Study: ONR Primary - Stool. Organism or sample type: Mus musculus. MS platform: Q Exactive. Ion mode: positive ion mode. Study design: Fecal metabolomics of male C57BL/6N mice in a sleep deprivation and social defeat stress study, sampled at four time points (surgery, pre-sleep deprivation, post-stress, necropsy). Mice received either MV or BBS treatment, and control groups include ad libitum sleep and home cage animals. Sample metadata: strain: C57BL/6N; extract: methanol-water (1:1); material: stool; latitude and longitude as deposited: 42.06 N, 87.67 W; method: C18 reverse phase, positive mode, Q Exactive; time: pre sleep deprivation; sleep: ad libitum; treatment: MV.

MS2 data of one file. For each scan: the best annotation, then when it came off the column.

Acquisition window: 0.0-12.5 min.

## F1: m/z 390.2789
>60% | 390.2777 [C27H36NO+ precursor]
5-25% | 277.1465 [C19H19NO+•], 319.1927 [C22H25NO+•], 346.2173 [C24H28NO+ loss of C3H8]
<5% | 163.1122 [C11H15O+], 319.9190
Call: Best ion formula, uncertain: C27H36NO+. (p = 0.72). RT 6.2 min.
Chance of each structure for C27H35NO [M+H]+: 0.12 CC(C)(C)C1=CC(=Cc2cc3c4c(c2)CCCN4CCC3)C=C(C(C)(C)C)C1=O; 0.05 5-octyl-7-phenylmethoxy-2,3,4,5-tetrahydro-1H-carbazole, CCCCCCCCC1C=C(OCc2ccccc2)C=C2N=C3CCCCC3=C21; 0.05 CCC(C)(C=Cc1ccc2[nH]c3ccc(C(C)(CC)CC)cc3c(=O)c2c1)CC; 0.78 something else

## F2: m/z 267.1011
>60% | 267.1001 [C17H15O3+ precursor]
25-60% | 221.0960 [C16H13O+ loss of CH2O2], 249.0905 [C17H13O2+ loss of H2O], 249.1477
5-25% | 81.0697 [C6H9+], 107.0491 [C7H7O+], 145.0641 [C10H9O+], 147.0798 [C10H11O+], 173.0590 [C11H9O2+ loss of C6H6O], 203.1428, 207.0804 [C15H11O+ loss of C2H4O2], 225.0904 [C15H13O2+ loss of C2H2O], 231.1375
<5% | 67.0543 [C5H7+], 69.0700 [C5H9+], 79.0539 [C6H7+], 91.0542 [C7H7+], 93.0693 [C7H9+], 95.0856, 105.0694 [C8H9+], 107.0853, 119.0848 [C9H11+], 123.0800, 138.0908, 179.0846 [C14H11+ loss of C3H4O3], 185.1315, 197.0957 [C14H13O+ loss of C3H2O2], 250.0929
Call: Composition C17H15O3+; not identified further. (p = 0.99). RT 3.4 min.

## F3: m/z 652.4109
>60% | 89.0597 [C4H9O2+]
25-60% | 133.0857 [C6H13O3+]
5-25% | 87.0442 [C4H7O2+], 177.1122 [C8H17O4+]
<5% | 155.1180
Call: Tentative: HO-PEG14-OH (C28H58O15, [M+NH4]+), OCCOCCOCCOCCOCCOCCOCCOCCOCCOCCOCCOCCOCCOCCO, or a close isomer. RT 3.1 min.

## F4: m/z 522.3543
>60% | 104.1069 [C5H14NO+], 184.0734 [C5H15NO4P+]
25-60% | 481.3299 [C24H50O7P+ loss of C2H3N]
5-25% | 86.0963 [C5H12N+], 95.0850 [C7H11+], 124.9999 [C2H6O4P+], 324.7283, 435.7261, 522.3545 [C26H53NO7P+ precursor]
<5% | 126.0431, 145.0446, 212.0006
Call: Composition C26H53NO7P+; not identified further. Likely class: Glycerophospholipids. (p = 1.00). RT 6.4 min.

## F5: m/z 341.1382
>60% | 165.0182 [C8H5O4+], 183.0288 [C8H7O5+]
25-60% | 285.0753 [C16H13O5+ loss of C4H8], 322.2612, 341.1385 [C20H21O5+ precursor]
5-25% | 81.0699 [C6H9+]
<5% | 95.0858 [C7H11+], 145.1014 [C11H13+]
Call: Composition C20H21O5+; not identified further. Likely class: Flavonoids. (p = 1.00). RT 5.3 min.

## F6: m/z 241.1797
>60% | 121.1010 [C9H13+], 177.1637 [C13H21+ loss of CH2O2 + H2O]
25-60% | 55.0547 [C4H7+], 67.0544 [C5H7+], 81.0700 [C6H9+], 93.0698 [C7H9+], 95.0854 [C7H11+], 107.0854 [C8H11+], 109.1009 [C8H13+], 135.1167 [C10H15+], 187.1477 [C14H19+ loss of 3 H2O], 205.1591 [C14H21O+ loss of 2 H2O]
5-25% | 69.0702 [C5H9+], 79.0544 [C6H7+], 83.0490 [C5H7O+], 83.0854 [C6H11+], 97.0646 [C6H9O+], 97.1010 [C7H13+], 111.0441 [C6H7O2+], 113.0595 [C6H9O2+], 121.0648 [C8H9O+], 131.0857 [C10H11+], 135.0801, 145.1010 [C11H13+ loss of C3H12O3], 149.0959, 159.1164 [C12H15+ loss of C2H10O3], 205.1221, 223.1694 [C14H23O2+ loss of H2O]
Call: Composition C14H25O3+; not identified further. (p = 0.99). RT 3.5 min.

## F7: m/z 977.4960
>60% | 355.2631 [C24H35O2+], 373.2737 [C24H37O3+]
5-25% | 337.2526 [C24H33O+], 356.2672, 374.2784
Call: Composition C48H81O16S2+; not identified further. Likely class: Steroids and steroid derivatives. (p = 1.00). RT 4.3 min.
Chance of each structure for C24H40O8S [2M+H]+: 0.13 Cholic acid 3-sulfate, CC(CCC(=O)O)C1CCC2C3C(O)CC4CC(OS(=O)(=O)O)CCC4(C)C3CC(O)C12C; 0.87 something else

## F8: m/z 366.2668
>60% | 124.0062 [C2H6NO3S+], 348.2564 [C18H38NO3S+ loss of H2O]
25-60% | 81.0699 [C6H9+], 95.0855 [C7H11+], 109.1011 [C8H13+]
5-25% | 55.0546 [C4H7+], 67.0546 [C5H7+], 69.0702 [C5H9+], 70.0653 [C4H8N+], 71.0859 [C5H11+], 83.0856 [C6H11+], 97.1008 [C7H13+], 105.9960 [C2H4NO2S+], 119.0856 [C9H11+], 123.1166 [C9H15+], 145.1010 [C11H13+], 159.1167 [C12H15+], 161.1314 [C12H17+], 175.1474 [C13H19+], 266.2849 [C18H36N+ loss of H4O4S], 345.6605, 349.2607, 366.2692 [C18H40NO4S+ precursor]
<5% | 93.9412, 194.8169
Call: Likely formula C18H39NO4S ([M+H]+, ion C18H40NO4S+). Likely class: Organic sulfonic acids and derivatives. (p = 0.96). RT 6.1 min.
Chance of each structure for C18H39NO4S [M+H]+: 0.49 2-amino-3-hydroxy-octadecane-1-sulfonate, CCCCCCCCCCCCCCCC(O)C(N)CS(=O)(=O)O; 0.51 something else

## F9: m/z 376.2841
>60% | 96.0443 [C5H6NO+]
25-60% | 376.2837 [C23H38NO3+ precursor]
5-25% | 67.0545 [C5H7+], 69.0704 [C5H9+], 81.0698 [C6H9+], 95.0854 [C7H11+], 107.0852 [C8H11+], 199.1478 [C15H19+]
<5% | 145.0996, 219.2749, 324.1073
Call: Composition C23H38NO3+; not identified further. (p = 0.99). RT 5.9 min.

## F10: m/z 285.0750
>60% | 285.0753 [C16H13O5+ precursor]
5-25% | 270.0517 [C15H10O5+•]
<5% | 67.9469, 80.9302, 84.0807, 95.0856, 105.0696 [C8H9+], 107.0849, 133.1012, 145.1008, 149.0957, 154.0471, 155.0855 [C12H11+], 229.0860 [C14H13O3+ loss of C2O2], 253.0878, 267.1747
Call: C16H13O5+ fits the precursor and fragments; [M+H]+ of C16H12O5. Structure not assigned. RT 3.8 min.

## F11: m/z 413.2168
>60% | 81.0701 [C6H9+], 97.1014 [C7H13+], 107.0855 [C8H11+], 125.0962 [C8H13O+], 133.1008 [C10H13+], 395.2065 [C21H31O7+ loss of H2O]
25-60% | 55.0547 [C4H7+], 79.0545 [C6H7+], 93.0700 [C7H9+], 95.0857 [C7H11+], 119.0857 [C9H11+], 145.1013 [C11H13+], 161.0961 [C11H13O+], 189.1120 [C9H17O4+], 253.1953 [C19H25+]
5-25% | 67.0547 [C5H7+], 105.0698 [C8H9+], 109.1013 [C8H13+], 121.1011 [C9H13+], 123.0803 [C8H11O+], 135.0808 [C9H11O+], 159.1176 [C12H15+], 171.1016 [C9H15O3+], 179.1064 [C11H15O2+], 189.0913 [C12H13O2+], 197.1333 [C15H17+], 351.2528, 395.2946
Call: Level 4: C21H32O8 | [M+H]+. RT 4.1 min.

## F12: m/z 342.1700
>60% | 324.1592 [C20H22NO3+ loss of H2O], 342.1691 [C20H24NO4+ precursor]
25-60% | 84.0809 [C5H10N+], 168.0805 [C12H10N+]
5-25% | 67.0546 [C5H7+], 70.0654 [C4H8N+], 72.0811 [C4H10N+], 86.0964 [C5H12N+], 93.0701 [C7H9+], 95.0853 [C7H11+], 109.1013 [C8H13+], 110.0708, 119.0858 [C9H11+], 130.0649 [C9H8N+], 130.0855 [C6H12NO2+], 156.0801 [C11H10N+], 169.0886, 170.0587, 180.0802 [C13H10N+], 182.0963 [C13H12N+], 183.0685, 196.0780, 254.1147, 278.1546 [C19H20NO+ loss of CH2O2 + H2O], 282.1493 [C18H20NO2+ loss of C2H4O2], 296.1642 [C19H22NO2+ loss of CH2O2], 298.1811 [C19H24NO2+ loss of CO2], 306.1469
Call: Composition C20H24NO4+; not identified further. (p = 0.99). RT 3.5 min.

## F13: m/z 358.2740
>60% | 358.2744 [C23H36NO2+ precursor]
25-60% | 340.2632 [C23H34NO+ loss of H2O]
<5% | 192.9171, 211.7503, 224.7728
Call: Composition C23H36NO2+; not identified further. (p = 0.93). RT 7.4 min.
Chance of each structure for C23H35NO2 [M+H]+: 0.11 2-(12-hydroxy-12-methyltridecyl)-1H-quinolin-4-one, CC(C)(O)CCCCCCCCCCCc1cc(=O)c2ccccc2[nH]1; 0.89 something else

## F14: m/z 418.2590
>60% | 124.0393 [C6H6NO2+]
25-60% | 418.2594 [C24H36NO5+ precursor]
5-25% | 67.0548 [C5H7+], 81.0700 [C6H9+], 93.0700 [C7H9+], 95.0856 [C7H11+], 107.0856 [C8H11+], 109.1014 [C8H13+], 121.1015 [C9H13+]
<5% | 79.0546 [C6H7+], 119.0855 [C9H11+]
Call: C24H36NO5+ fits the precursor and fragments; [M+H]+ of C24H35NO5. Structure not assigned. RT 4.3 min.

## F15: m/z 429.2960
>60% | 84.0809 [C5H10N+], 118.0862 [C5H12NO2+], 130.0862 [C6H12NO2+]
25-60% | 411.2872, 429.2965 [C22H41N2O6+ precursor]
5-25% | 67.0548 [C5H7+], 81.0702 [C6H9+], 93.0703 [C7H9+], 95.0856 [C7H11+], 99.0807 [C6H11O+], 116.0708 [C5H10NO2+], 121.1014 [C9H13+], 125.0960 [C8H13O+], 138.1276 [C9H16N+], 145.1019 [C11H13+], 193.1223 [C12H17O2+], 207.0950, 259.2013 [C13H27N2O3+]
<5% | 72.0812 [C4H10N+], 97.1016 [C7H13+], 107.0852 [C8H11+]
Call: Level 4: C22H40N2O6 | [M+H]+. RT 3.9 min.
